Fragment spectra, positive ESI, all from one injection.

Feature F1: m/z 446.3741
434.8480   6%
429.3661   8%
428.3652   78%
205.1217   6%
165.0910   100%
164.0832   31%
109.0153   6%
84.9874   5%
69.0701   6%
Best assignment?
Peaks explained: 428.3652 C27H46N3O+, 205.1217 C13H17O2+, 165.0910 C10H13O2+. Ion C27H48N3O2+; neutral C27H47N3O2, RDBE 6; structure open. Retention 8.6 min.

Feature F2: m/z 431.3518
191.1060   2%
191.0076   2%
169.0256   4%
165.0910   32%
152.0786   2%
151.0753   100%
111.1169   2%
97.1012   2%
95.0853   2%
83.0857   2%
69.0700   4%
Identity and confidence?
Main product ions: 165.0910 C10H13O2+, 151.0753 C9H11O2+. Composition C28H47O3+; not identified further. Confidence 0.92. Retention 7.4 min.

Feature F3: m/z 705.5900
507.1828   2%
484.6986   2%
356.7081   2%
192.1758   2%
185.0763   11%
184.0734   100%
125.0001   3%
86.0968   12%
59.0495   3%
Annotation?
Fragment formulas: 184.0734 C5H15NO4P+, 86.0968 C5H12N+. Fragments are those of a sphingomyelin. Mass fits SM 34:0;O2, C39H81N2O6P, as [M+H]+. Only the total of carbons and double bonds is known. Retention 8.0 min.

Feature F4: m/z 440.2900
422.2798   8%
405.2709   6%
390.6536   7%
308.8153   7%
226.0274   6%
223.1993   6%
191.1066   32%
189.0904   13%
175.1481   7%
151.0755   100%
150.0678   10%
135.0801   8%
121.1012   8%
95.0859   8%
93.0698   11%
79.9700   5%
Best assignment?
Assigned ions: 191.1066 C12H15O2+, 189.0904 C12H13O2+, 151.0755 C9H11O2+. Formula only (level 4): C26H37N3O3, [M+H]+. Retention 7.4 min.

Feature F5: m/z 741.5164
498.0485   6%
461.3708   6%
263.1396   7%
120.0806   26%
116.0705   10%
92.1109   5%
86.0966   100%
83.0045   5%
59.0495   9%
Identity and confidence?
Fragment formulas: 120.0806 C8H10N+, 86.0966 C5H12N+. C42H69N4O7+; most likely C42H68N4O7 as [M+H]+. No structure assigned. Confidence 0.93. Retention 7.9 min.

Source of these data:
Source: Mus musculus
Mass spectrometer: Q Exactive
Sample: extract: methanol-water (1:1); material: caecum; method: reverse phase C18, positive ESI, Q Exactive
Data set: ABX 3D Mouse Plates 1-16
Accession: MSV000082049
